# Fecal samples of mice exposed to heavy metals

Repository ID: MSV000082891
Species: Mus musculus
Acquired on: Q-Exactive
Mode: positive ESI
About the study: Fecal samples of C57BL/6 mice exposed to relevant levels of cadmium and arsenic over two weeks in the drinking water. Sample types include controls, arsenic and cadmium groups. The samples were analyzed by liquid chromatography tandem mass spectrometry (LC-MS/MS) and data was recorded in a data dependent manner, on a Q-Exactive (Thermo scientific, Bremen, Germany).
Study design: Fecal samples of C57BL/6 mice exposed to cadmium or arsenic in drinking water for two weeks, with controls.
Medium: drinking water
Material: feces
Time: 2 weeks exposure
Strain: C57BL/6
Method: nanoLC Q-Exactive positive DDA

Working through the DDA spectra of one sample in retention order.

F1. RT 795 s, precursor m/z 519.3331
strong (>30%): 95.086 [C7H11+] 105.071 [C8H9+] 119.086 [C9H11+] 145.102 [C11H13+] 159.117 [C12H15+] 171.117 [C13H15+] 173.133 [C13H17+] 175.149 [C13H19+] 185.133 [C14H17+] 187.149 [C14H19+] 189.128 [C13H17O+] 191.144 [C13H19O+] 201.164 [C15H21+] 229.159 [C16H21O+]
Result: Ion C30H47O7+, likely [M+H]+ of C30H46O7; structure open. Estimated probability 0.91.

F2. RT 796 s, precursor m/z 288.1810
strong (>30%): 76.040 [C2H6NO2+] 93.071 [C7H9+ (loss of C7H17NO5)] 113.097 [C7H13O+ (loss of C7H13NO4)] 135.117 [C10H15+ (loss of C4H11NO5)] 149.133 [C11H17+ (loss of C3H9NO5)] 153.128 [C10H17O+ (loss of C4H9NO4)]
medium (5-30%): 81.071 [C6H9+] 85.102 [C6H13+] 99.081 [C6H11O+ (loss of C8H15NO4)] 107.086 [C8H11+ (loss of C6H15NO5)] 177.128 [C12H17O+ (loss of C2H9NO4)] 186.077 [C8H12NO4+ (loss of C6H14O)] 195.139 [C12H19O2+ (loss of C2H7NO3)] 228.160 [C12H22NO3+ (loss of C2H4O2)]
Result: Ion C14H26NO5+, likely [M+H]+ of C14H25NO5; structure open. Estimated probability 0.79.

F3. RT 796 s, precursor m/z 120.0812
strong (>30%): 120.081 [C8H10N+ precursor]
medium (5-30%): 91.055 [C7H7+ (loss of CH3N)] 93.071 [C7H9+ (loss of HCN)] 103.055 [C8H7+ (loss of NH3)]
weak (<5%): 65.040 [C5H5+ (loss of C3H5N)] 74.061 79.055 [C6H7+ (loss of C2H3N)] 84.961 88.005 92.058 95.050 97.009 105.045 105.071
Result: Composition C8H10N+; not identified further. Estimated probability 1.00.

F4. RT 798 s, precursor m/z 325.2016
strong (>30%): 83.050 [C5H7O+] 95.086 [C7H11+]
medium (5-30%): 81.071 [C6H9+] 93.071 [C7H9+] 95.050 [C6H7O+] 107.086 [C8H11+] 109.102 [C8H13+] 119.086 [C9H11+] 121.102 [C9H13+] 123.081 [C8H11O+] 133.102 [C10H13+ (loss of C8H16O5)] 145.102 [C11H13+ (loss of C7H16O5)] 147.117 [C11H15+ (loss of C7H14O5)] 289.181 [C18H25O3+ (loss of 2 H2O)]
Result: Composition C18H29O5+; not identified further. Estimated probability 1.00.

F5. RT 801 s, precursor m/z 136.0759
strong (>30%): 118.066 [C8H8N+ (loss of H2O)] 136.076 [C8H10NO+ precursor]
medium (5-30%): 91.055 [C7H7+ (loss of CH3NO)] 94.066 [C6H8N+ (loss of C2H2O)]
weak (<5%): 81.071 93.071 119.069
Result: Composition C8H10NO+; not identified further. Estimated probability 1.00.

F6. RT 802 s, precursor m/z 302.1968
strong (>30%): 86.097 [C5H12N+] 238.181 [C14H24NO2+ (loss of CH2O2 + H2O)] 256.192 [C14H26NO3+ (loss of CH2O2)]
medium (5-30%): 72.082 [C4H10N+] 95.086 [C7H11+] 97.066 [C6H9O+] 98.069 99.045 [C5H7O2+] 101.060 [C5H9O2+] 109.102 [C8H13+ (loss of C7H15NO5)] 115.076 [C6H11O2+ (loss of C9H17NO3)] 125.097 [C8H13O+ (loss of C7H15NO4)] 132.102 [C6H14NO2+ (loss of C9H14O3)] 221.154 [C14H21O2+ (loss of CH7NO3)]
Result: Ion C15H28NO5+, likely [M+H]+ of C15H27NO5; structure open. Estimated probability 0.92.

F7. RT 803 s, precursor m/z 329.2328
strong (>30%): 67.055 [C5H7+] 81.071 [C6H9+] 93.071 [C7H9+] 95.086 [C7H11+] 97.066 [C6H9O+] 105.034 [C7H5O+] 107.086 [C8H11+] 109.102 [C8H13+] 119.086 [C9H11+] 121.102 [C9H13+] 133.102 [C10H13+ (loss of C8H20O5)] 139.112 [C9H15O+ (loss of C9H18O4)] 269.028 275.201 [C18H27O2+ (loss of 3 H2O)]
Result: Composition C18H33O5+; not identified further. Estimated probability 1.00.

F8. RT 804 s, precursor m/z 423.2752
strong (>30%): 333.222 [C24H29O+ (loss of H10O5)] 341.249 [C23H33O2+ (loss of CH6O4)] 351.233 [C24H31O2+ (loss of H8O4)] 369.243 [C24H33O3+ (loss of 3 H2O)] 387.254 [C24H35O4+ (loss of 2 H2O)]
medium (5-30%): 95.086 [C7H11+] 121.102 [C9H13+] 147.117 [C11H15+] 159.117 [C12H15+] 185.133 [C14H17+] 243.138 305.227 [C23H29+ (loss of CH10O6)] 323.238 [C23H31O+ (loss of CH8O5)] 357.244
Result: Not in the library, but it fragments like 3a-7,12-diketo-cholanic-acid (CC(CCC(=O)O)C1CCC2C3C(=O)CC4CC(O)CCC4(C)C3CC(=O)C12C) offset by +18.0106 = +H2O. That gives C24H39O6+. Likely change: water added: a hydrated form, or a less dehydrated ion of the same compound. The link is tentative.

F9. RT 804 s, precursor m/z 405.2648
strong (>30%): 95.086 [C7H11+] 333.222 [C24H29O+ (loss of H8O4)] 351.233 [C24H31O2+ (loss of 3 H2O)] 369.244 [C24H33O3+ (loss of 2 H2O)] 387.255 [C24H35O4+ (loss of H2O)]
medium (5-30%): 81.071 [C6H9+] 93.070 [C7H9+] 107.086 [C8H11+] 109.102 [C8H13+] 121.102 [C9H13+] 123.081 [C8H11O+] 133.102 [C10H13+] 147.117 [C11H15+] 341.249 [C23H33O2+ (loss of CH2O2 + H2O)]
Result: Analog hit: a known compound | CC(CCC(=O)O)C1CCC2C3C(=O)C(O)C4CC(O)CCC4(C)C3CCC12C | [M+H]+ | delta -2.0157 | -H2. Formula C24H36O5, [M+H]+. Treat the relationship as a lead only.

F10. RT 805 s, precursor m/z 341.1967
strong (>30%): 81.071 [C6H9+] 93.071 [C7H9+] 95.086 [C7H11+] 107.086 [C8H11+] 109.066 [C7H9O+] 109.102 [C8H13+] 111.081 [C7H11O+] 121.102 [C9H13+] 149.097 [C10H13O+ (loss of C8H16O5)] 151.076 [C9H11O2+ (loss of C9H18O4)] 151.112 [C10H15O+ (loss of C8H14O5)] 167.071 [C9H11O3+ (loss of C9H18O3)] 287.165 [C18H23O3+ (loss of 3 H2O)] 305.175 [C18H25O4+ (loss of 2 H2O)]
Result: Composition C18H29O6+; not identified further. Estimated probability 0.99.

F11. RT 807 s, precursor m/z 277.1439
strong (>30%): 179.071 [C10H11O3+ (loss of C6H10O)] 231.139 [C15H19O2+ (loss of CH2O2)] 259.135 [C16H19O3+ (loss of H2O)]
medium (5-30%): 81.071 [C6H9+ (loss of C10H12O4)] 99.045 [C5H7O2+ (loss of C11H14O2)] 121.102 [C9H13+ (loss of C7H8O4)] 130.066 135.117 [C10H15+ (loss of C6H6O4)] 189.092 [C12H13O2+ (loss of C4H8O2)] 203.107 [C13H15O2+ (loss of C3H6O2)] 213.111 217.123 [C14H17O2+ (loss of C2H4O2)] 241.123 [C16H17O2+ (loss of 2 H2O)] 277.144 [C16H21O4+ precursor]
Result: Composition C16H21O4+; not identified further. Estimated probability 0.99.
Chance of each structure: CC(=CCC1=C(C)C(=O)C(C)=C(C)C1=O)CCC(=O)O as [M+H]+, p=0.10 | Cc1c(C)c(O)c(C=CC2(C)CCC(=O)O2)c(C)c1O as [M+H]+, p=0.05 | Tocopheronic acid, CC1=C(C)C(=O)C(CCC(C)(O)CCC(=O)O)=C(C)C1=O as [M+H-H2O]+, p=0.04 | something else, p=0.81

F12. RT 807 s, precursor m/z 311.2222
strong (>30%): 81.071 [C6H9+] 93.071 [C7H9+] 95.086 [C7H11+] 97.066 [C6H9O+] 99.045 [C5H7O2+] 107.086 [C8H11+] 111.081 [C7H11O+] 121.102 [C9H13+ (loss of C9H18O4)] 123.081 [C8H11O+ (loss of C10H20O3)] 133.102 [C10H13+ (loss of C8H18O4)] 136.112 164.107 195.066 275.201 [C18H27O2+ (loss of 2 H2O)]
Result: Composition C18H31O4+; not identified further. Estimated probability 1.00.

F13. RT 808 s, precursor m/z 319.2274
strong (>30%): 255.212 [C19H27+ (loss of CH2O2 + H2O)] 273.222 [C19H29O+ (loss of CH2O2)] 301.217 [C20H29O2+ (loss of H2O)]
medium (5-30%): 81.071 [C6H9+] 95.086 [C7H11+] 107.086 [C8H11+] 109.102 [C8H13+] 119.086 [C9H11+] 121.102 [C9H13+ (loss of C11H18O3)] 147.117 [C11H15+ (loss of C9H16O3)] 159.117 [C12H15+ (loss of C8H16O3)] 173.133 [C13H17+ (loss of C7H14O3)] 199.149 [C15H19+ (loss of C5H12O3)] 283.206 [C20H27O+ (loss of 2 H2O)]
Result: Composition C20H31O3+; not identified further. Estimated probability 1.00.

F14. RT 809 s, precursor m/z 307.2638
strong (>30%): 85.066 [C5H9O+] 95.086 [C7H11+] 109.102 [C8H13+ (loss of C12H22O2)] 131.086 [C10H11+ (loss of C10H24O2)] 145.102 [C11H13+ (loss of C9H22O2)] 149.097 [C10H13O+ (loss of C10H22O)] 163.112 [C11H15O+ (loss of C9H20O)] 167.107 [C10H15O2+ (loss of C10H20)] 191.107 209.118
medium (5-30%): 81.071 [C6H9+] 121.102 [C9H13+ (loss of C11H22O2)] 123.117 [C9H15+ (loss of C11H20O2)] 227.128
Result: Composition C20H35O2+; not identified further. Estimated probability 0.98.

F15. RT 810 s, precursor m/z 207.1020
strong (>30%): 99.045 [C5H7O2+ (loss of C7H8O)] 147.081 [C10H11O+ (loss of C2H4O2)] 161.097 [C11H13O+ (loss of CH2O2)]
medium (5-30%): 71.050 [C4H7O+ (loss of C8H8O2)] 105.071 [C8H9+ (loss of C4H6O3)] 119.086 [C9H11+ (loss of C3H4O3)] 121.065 [C8H9O+ (loss of C4H6O2)] 133.102 [C10H13+ (loss of C2H2O3)] 143.086 [C11H11+ (loss of CH2O2 + H2O)] 146.073 147.045 [C9H7O2+ (loss of C3H8O)] 175.040 189.092 [C12H13O2+ (loss of H2O)] 207.102 [C12H15O3+ precursor]
Result: Composition C12H15O3+; not identified further. Estimated probability 1.00.

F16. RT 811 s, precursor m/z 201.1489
strong (>30%): 123.117 [C9H15+ (loss of C2H6O3)] 147.117 [C11H15+ (loss of 3 H2O)] 165.128 [C11H17O+ (loss of 2 H2O)]
medium (5-30%): 69.071 [C5H9+ (loss of C6H12O3)] 81.071 [C6H9+ (loss of C5H12O3)] 85.066 [C5H9O+ (loss of C6H12O2)] 95.086 [C7H11+ (loss of C4H10O3)] 105.071 [C8H9+ (loss of C3H12O3)] 107.086 [C8H11+ (loss of C3H10O3)] 109.102 [C8H13+ (loss of C3H8O3)] 121.102 [C9H13+ (loss of C2H8O3)] 127.076 [C7H11O2+ (loss of C4H10O)] 137.097 [C9H13O+ (loss of C2H8O2)] 183.139 [C11H19O2+ (loss of H2O)]
Result: Composition C11H21O3+; not identified further. Estimated probability 1.00.

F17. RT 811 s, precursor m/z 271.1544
strong (>30%): 95.086 [C7H11+ (loss of C7H12O5)] 97.066 [C6H9O+ (loss of C8H14O4)] 107.086 [C8H11+ (loss of C6H12O5)] 109.102 [C8H13+ (loss of C6H10O5)] 111.081 [C7H11O+ (loss of C7H12O4)] 113.060 [C6H9O2+ (loss of C8H14O3)] 123.081 [C8H11O+ (loss of C6H12O4)] 137.097 [C9H13O+ (loss of C5H10O4)] 153.092 [C9H13O2+ (loss of C5H10O3)] 195.102 [C11H15O3+ (loss of C3H8O2)]
medium (5-30%): 101.060 [C5H9O2+ (loss of C9H14O3)] 133.102 [C10H13+ (loss of C4H10O5)] 179.107 [C11H15O2+ (loss of C3H8O3)] 217.123 [C14H17O2+ (loss of 3 H2O)]
Result: Composition C14H23O5+; not identified further. Estimated probability 0.93.

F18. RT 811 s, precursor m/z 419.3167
strong (>30%): 109.102 [C8H13+] 119.086 [C9H11+] 133.102 [C10H13+] 135.117 [C10H15+] 137.096 [C9H13O+] 175.149 [C13H19+] 191.144 [C13H19O+] 193.159 [C13H21O+] 211.170 [C13H23O2+]
medium (5-30%): 95.086 [C7H11+] 107.086 [C8H11+] 121.102 [C9H13+] 124.040 149.133 [C11H17+]
Result: Formula only (level 4): ion C26H43O4+; adduct uncertain.

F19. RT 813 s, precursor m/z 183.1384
strong (>30%): 81.071 [C6H9+ (loss of C5H10O2)] 95.086 [C7H11+ (loss of C4H8O2)] 105.071 [C8H9+ (loss of C3H10O2)] 107.086 [C8H11+ (loss of C3H8O2)] 109.065 [C7H9O+ (loss of C4H10O)] 109.102 [C8H13+ (loss of C3H6O2)] 121.102 [C9H13+ (loss of C2H6O2)] 123.081 [C8H11O+ (loss of C3H8O)] 123.117 [C9H15+ (loss of C2H4O2)] 137.097 [C9H13O+ (loss of C2H6O)] 139.076 [C8H11O2+ (loss of C3H8)] 147.117 [C11H15+ (loss of 2 H2O)] 165.128 [C11H17O+ (loss of H2O)] 183.139 [C11H19O2+ precursor]
Result: Composition C11H19O2+; not identified further. Estimated probability 1.00. Possibly an in-source product of F16.

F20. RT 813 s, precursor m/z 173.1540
strong (>30%): 59.050 [C3H7O+ (loss of C7H14O)] 81.071 [C6H9+ (loss of C4H12O2)] 95.086 [C7H11+ (loss of C3H10O2)] 97.102 [C7H13+ (loss of C3H8O2)] 109.102 [C8H13+ (loss of C2H8O2)] 137.133 [C10H17+ (loss of 2 H2O)]
medium (5-30%): 67.055 [C5H7+ (loss of C5H14O2)] 69.071 [C5H9+ (loss of C5H12O2)] 83.086 [C6H11+ (loss of C4H10O2)] 99.081 [C6H11O+ (loss of C4H10O)] 127.112 [C8H15O+ (loss of C2H6O)] 137.097 155.107 155.143 [C10H19O+ (loss of H2O)]
Result: Ion C10H21O2+, likely [M+H]+ of C10H20O2; structure open. Estimated probability 0.97.
Chance of each structure for C10H20O2 [M+H]+: Hydroxycitronellal, CC(CC=O)CCCC(C)(C)O, p=0.22 | Terpin, CC1(O)CCC(C(C)(C)O)CC1, p=0.05 | P-Menthane-3,8-diol, CC1CCC(C(C)(C)O)C(O)C1, p=0.05 | something else, p=0.68

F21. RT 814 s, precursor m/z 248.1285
strong (>30%): 70.066 [C4H8N+ pyrrolinium (proline/pyrrolidine immonium)] 105.071 [C8H9+ (piece *CCc1ccccc1)] 116.071 [C5H10NO2+ (piece *N1CCCC1C(=O)O)]
medium (5-30%): 202.123 [C13H16NO+ (loss of CH2O2)] 248.129 [C14H18NO3+ precursor]
Result: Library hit: O=C(O)C1CCCN1C(=O)CCc1ccccc1; C14H17NO3; [M+H]+.

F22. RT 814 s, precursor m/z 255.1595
strong (>30%): 93.071 [C7H9+ (loss of C7H14O4)] 109.102 [C8H13+ (loss of C6H10O4)] 119.086 [C9H11+ (loss of C5H12O4)] 133.102 [C10H13+ (loss of C4H10O4)] 151.112 [C10H15O+ (loss of C4H8O3)] 159.117 [C12H15+ (loss of C2H8O4)] 161.097 [C11H13O+ (loss of C3H10O3)] 173.133 [C13H17+ (loss of CH6O4)] 177.128 [C12H17O+ (loss of C2H6O3)] 179.107 [C11H15O2+ (loss of C3H8O2)] 191.144 [C13H19O+ (loss of CH2O2 + H2O)] 201.128 [C14H17O+ (loss of 3 H2O)] 209.154 [C13H21O2+ (loss of CH2O2)] 219.139 [C14H19O2+ (loss of 2 H2O)]
Result: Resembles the [M+H-H2O]+ spectrum of Dihydroartemisinin (CC1CCC2C(C)C(O)OC3OC4(C)CCC1C32OO4, m/z 267.1591); the precursor differs by -C. That gives C14H23O4+. The scaffold is a hypothesis.

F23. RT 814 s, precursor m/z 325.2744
strong (>30%): 69.071 [C5H9+] 81.071 [C6H9+] 83.086 [C6H11+] 93.071 [C7H9+] 95.050 [C6H7O+] 95.086 [C7H11+] 107.086 [C8H11+] 109.065 [C7H9O+] 109.102 [C8H13+] 121.102 [C9H13+]
medium (5-30%): 123.117 [C9H15+] 133.102 [C10H13+ (loss of C10H24O3)] 135.117 [C10H15+ (loss of C10H22O3)] 149.133 [C11H17+ (loss of C9H20O3)]
Result: Level 3: related to the [M+H]+ ion of Chaulmoogric Acid, O=C(O)CCCCCCCCCCCCC1C=CCC1, with +C2H4O (+44.0262 Da). Formula C20H36O3, [M+H]+. The link is tentative.

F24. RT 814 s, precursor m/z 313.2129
strong (>30%): 70.066 [C4H8N+] 86.097 [C5H12N+] 116.071 [C5H10NO2+ (loss of C11H19NO2)]
medium (5-30%): 95.086 [C7H11+] 121.102 [C9H13+ (loss of C7H16N2O4)] 154.123 [C9H16NO+ (loss of C7H13NO3)] 170.155 [C10H20NO+ (loss of C6H9NO3)]
weak (<5%): 81.071 [C6H9+] 93.071 [C7H9+] 107.086 [C8H11+] 109.102 [C8H13+] 123.081 [C8H11O+ (loss of C8H18N2O3)] 135.117 [C10H15+ (loss of C6H14N2O4)] 182.118 [C10H16NO2+ (loss of C6H13NO2)]
Result: Ion C16H29N2O4+, likely [M+H]+ of C16H28N2O4; structure open. Class: Carboxylic acids and derivatives. Estimated probability 0.99.

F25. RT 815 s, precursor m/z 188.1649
strong (>30%): 62.061 [C2H8NO+ (loss of C8H14O)] 124.121
medium (5-30%): 57.071 [C4H9+ (loss of C6H13NO2)] 81.071 [C6H9+ (loss of C4H13NO2)] 82.074 109.102 [C8H13+ (loss of C2H9NO2)] 123.117 [C9H15+ (loss of CH7NO2)] 127.112 [C8H15O+ (loss of C2H7NO)] 170.155 [C10H20NO+ (loss of H2O)] 171.139 [C10H19O2+ (loss of NH3)] 188.165 [C10H22NO2+ precursor]
weak (<5%): 67.055 [C5H7+ (loss of C5H15NO2)] 97.102 [C7H13+ (loss of C3H9NO2)] 125.097 [C8H13O+ (loss of C2H9NO)]
Result: Ion C10H22NO2+, likely [M+H]+ of C10H21NO2; structure open. Estimated probability 0.99.
Chance of each structure for C10H21NO2 [M+H]+: NAE 8:0, CCCCCCCC(=O)NCCO, p=0.49 | something else, p=0.51

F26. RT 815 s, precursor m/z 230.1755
strong (>30%): 135.117 [C10H15+ (loss of C2H9NO3)]
medium (5-30%): 81.071 [C6H9+ (loss of C6H15NO3)] 93.071 [C7H9+ (loss of C5H15NO3)] 95.086 [C7H11+ (loss of C5H13NO3)] 97.066 [C6H9O+ (loss of C6H15NO2)] 99.081 [C6H11O+ (loss of C6H13NO2)] 107.086 [C8H11+ (loss of C4H13NO3)] 109.102 [C8H13+ (loss of C4H11NO3)] 125.060 [C7H9O2+ (loss of C5H15NO)] 133.102 [C10H13+ (loss of C2H11NO3)] 139.076 149.133 [C11H17+ (loss of CH7NO3)] 195.139 [C12H19O2+ (loss of H2O + NH3)] 212.071
Result: Ion C12H24NO3+, likely [M+NH4]+ of C12H20O3; structure open. Estimated probability 0.96.
Chance of each structure for C12H20O3 [M+NH4]+: Dihydrojasmonic Acid, CCCCCC1C(=O)CCC1CC(=O)O, p=0.32 | something else, p=0.68

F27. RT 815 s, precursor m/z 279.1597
strong (>30%): 149.024 [C8H5O3+ (loss of C8H18O)]
medium (5-30%): 57.071 [C4H9+] 95.086 [C7H11+ (loss of C9H12O4)] 107.086 [C8H11+ (loss of C8H12O4)] 165.128 [C11H17O+ (loss of C5H6O3)] 221.118 [C13H17O3+ (loss of C3H6O)] 261.150 [C16H21O3+ (loss of H2O)] 279.160 [C16H23O4+ precursor]
weak (<5%): 81.071 [C6H9+ (loss of C10H14O4)] 93.071 [C7H9+ (loss of C9H14O4)] 109.065 109.102 [C8H13+ (loss of C8H10O4)] 123.081 219.139 [C14H19O2+ (loss of C2H4O2)]
Result: Composition C16H23O4+; not identified further. Class: Benzene and substituted derivatives. Estimated probability 1.00.

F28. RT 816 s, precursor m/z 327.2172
strong (>30%): 81.071 [C6H9+] 93.071 [C7H9+] 95.050 [C6H7O+] 95.086 [C7H11+] 97.065 [C6H9O+] 98.985 107.086 [C8H11+] 109.102 [C8H13+] 121.102 [C9H13+] 123.081 [C8H11O+] 125.097 [C8H13O+] 133.102 [C10H13+ (loss of C8H18O5)] 273.186 [C18H25O2+ (loss of 3 H2O)] 291.197 [C18H27O3+ (loss of 2 H2O)]
Result: Composition C18H31O5+; not identified further. Estimated probability 1.00.

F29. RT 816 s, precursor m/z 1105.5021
strong (>30%): 169.077 [C11H9N2+]
medium (5-30%): 136.076 [C8H10NO+] 159.092 [C10H11N2+] 181.098 [C9H13N2O2+] 268.145 [C16H18N3O+] 301.156 [C17H21N2O3+] 342.146 451.199 477.215 479.194 505.210 552.248 562.231 580.242
Result: Level 4: C56H68N10O14 | [M+H]+.

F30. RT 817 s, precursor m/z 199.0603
strong (>30%): 140.047 [C7H8O3+•] 155.071 [C8H11O3+ (loss of CO2)]
medium (5-30%): 69.071 [C5H9+ (loss of C4H2O5)] 81.071 [C6H9+ (loss of C3H2O5)] 95.050 [C6H7O+ (loss of C3H4O4)] 95.086 107.086 111.117 121.102 123.045 [C7H7O2+ (loss of C2H4O3)] 123.081 135.117 153.128 181.123
Result: Ion C9H11O5+, likely [M+H]+ of C9H10O5; structure open. Estimated probability 1.00.
Chance of each structure for C9H10O5 [M+H]+: Syringic acid, COc1cc(C(=O)O)cc(OC)c1O, p=0.28 | 3-Hydroxy-4,5-dimethoxybenzoic acid, COc1cc(C(=O)O)cc(O)c1OC, p=0.13 | something else, p=0.59
